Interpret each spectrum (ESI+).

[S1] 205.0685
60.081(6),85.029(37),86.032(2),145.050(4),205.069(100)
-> [M+Na]+ of C6H14O6: Mannitol, OCC(O)C(O)C(O)C(O)CO, or an isomer much like it. Class: Organooxygen compounds. RT 0.3 min.
Candidates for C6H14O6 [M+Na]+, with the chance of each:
- Mannitol, OCC(O)C(O)C(O)C(O)CO 0.93
- something else 0.07
Fragment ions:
- 205.069 = C6H14NaO6+ (precursor)
- 145.050 = C6H9O4+ (loss of H5NaO2)
- 85.029 = C4H5O2+

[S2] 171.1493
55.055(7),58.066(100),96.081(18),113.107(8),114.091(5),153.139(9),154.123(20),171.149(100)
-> Ion C9H19N2O+, likely [M+H]+ of C9H18N2O; structure open. RT 0.3 min.
Candidates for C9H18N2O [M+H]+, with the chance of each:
- CC1(C)CC(=NO)CC(C)(C)N1 0.38
- something else 0.62
Fragment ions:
- 171.149 = C9H19N2O+ (precursor)
- 154.123 = C9H16NO+ (loss of NH3)
- 153.139 = C9H17N2+ (loss of H2O)
- 114.091 = C6H12NO+ (loss of C3H7N)
- 113.107 = C6H13N2+ (loss of C3H6O)
- 96.081 = C6H10N+ (loss of C3H9NO)
- 58.066 = C3H8N+
- 55.055 = C4H7+

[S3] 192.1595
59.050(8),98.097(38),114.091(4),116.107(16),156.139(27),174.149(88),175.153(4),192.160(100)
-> Neutral formula C9H21NO3 ([M+H]+); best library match Triisopropanolamine, SMILES CC(O)CN(CC(C)O)CC(C)O. RT 0.3 min.
Fragment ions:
- 192.160 = C9H22NO3+ (precursor)
- 174.149 = C9H20NO2+ (loss of H2O)
- 156.139 = C9H18NO+ (loss of 2 H2O)
- 116.107 = C6H14NO+ (loss of C3H8O2)
- 114.091 = C6H12NO+ (loss of C3H10O2)
- 98.097 = C6H12N+ (loss of C3H10O3)
- 59.050 = C3H7O+

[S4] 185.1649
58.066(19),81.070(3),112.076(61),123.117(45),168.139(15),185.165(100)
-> Ion formula C10H21N2O+; adduct and structure open. RT 0.3 min.
Fragment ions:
- 185.165 = C10H21N2O+ (precursor)
- 168.139 = C10H18NO+ (loss of NH3)
- 123.117 = C9H15+ (loss of CH6N2O)
- 112.076 = C6H10NO+ (loss of C4H11N)
- 81.070 = C6H9+
- 58.066 = C3H8N+

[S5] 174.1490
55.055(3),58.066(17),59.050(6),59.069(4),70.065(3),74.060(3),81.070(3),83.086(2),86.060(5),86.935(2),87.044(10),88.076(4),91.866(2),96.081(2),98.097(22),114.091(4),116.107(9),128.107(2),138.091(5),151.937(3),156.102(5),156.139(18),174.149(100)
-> Ion formula C9H20NO2+; adduct and structure open. RT 0.3 min.
Fragment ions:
- 174.149 = C9H20NO2+ (precursor)
- 156.139 = C9H18NO+ (loss of H2O)
- 128.107 = C7H14NO+ (loss of C2H6O)
- 116.107 = C6H14NO+ (loss of C3H6O)
- 114.091 = C6H12NO+ (loss of C3H8O)
- 98.097 = C6H12N+ (loss of C3H8O2)
- 96.081 = C6H10N+ (loss of C3H10O2)
- 88.076 = C4H10NO+ (loss of C5H10O)
- 87.044 = C4H7O2+ (loss of C5H13N)
- 86.060 = C4H8NO+ (loss of C5H12O)
- 83.086 = C6H11+ (loss of C3H9NO2)
- 81.070 = C6H9+ (loss of C3H11NO2)
- 74.060 = C3H8NO+
- 70.065 = C4H8N+
- 59.050 = C3H7O+
- 58.066 = C3H8N+
- 55.055 = C4H7+

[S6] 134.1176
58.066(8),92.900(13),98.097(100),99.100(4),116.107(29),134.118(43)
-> Level 2: Diisopropanolamine | C6H15NO2 | [M+H]+ | CC(O)CNCC(C)O. RT 0.3 min.
Fragment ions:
- 134.118 = C6H16NO2+ (precursor)
- 116.107 = C6H14NO+ (loss of H2O)
- 98.097 = C6H12N+ (loss of 2 H2O)
- 58.066 = C3H8N+ (loss of C3H8O2)

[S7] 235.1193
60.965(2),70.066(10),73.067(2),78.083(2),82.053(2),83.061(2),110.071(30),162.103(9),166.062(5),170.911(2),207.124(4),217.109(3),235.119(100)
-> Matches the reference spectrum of Cyclo(his-pro). Formula C11H14N4O2, ion [M+H]+, structure O=C1NC(Cc2cnc[nH]2)C(=O)N2CCCC12. Belongs to Carboxylic acids and derivatives. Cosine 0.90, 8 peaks. RT 0.3 min.
Fragment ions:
- 235.119 = C11H15N4O2+ (precursor)
- 217.109 = C11H13N4O+ (loss of H2O)
- 207.124 = C10H15N4O+ (loss of CO)
- 166.062 = C7H8N3O2+ (loss of C4H7N)
- 162.103 = C9H12N3+ (loss of C2H3NO2)
- 110.071 = C5H8N3+
- 70.066 = C4H8N+

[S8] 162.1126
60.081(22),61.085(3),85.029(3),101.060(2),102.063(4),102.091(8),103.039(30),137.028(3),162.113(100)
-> Ion formula C7H16NO3+; adduct and structure open. RT 0.4 min.
Fragment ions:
- 162.113 = C7H16NO3+ (precursor)
- 103.039 = C4H7O3+ (loss of C3H9N)
- 102.091 = C5H12NO+ (loss of C2H4O2)
- 101.060 = C5H9O2+ (loss of C2H7NO)
- 85.029 = C4H5O2+ (loss of C3H11NO)
- 60.081 = C3H10N+

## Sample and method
Organism or sample type: Pseudomonas psychrophila
Instrument: Q Exactive
Preparation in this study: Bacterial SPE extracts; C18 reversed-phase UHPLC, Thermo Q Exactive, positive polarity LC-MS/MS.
Method: C18 RP, positive, Q Exactive
Data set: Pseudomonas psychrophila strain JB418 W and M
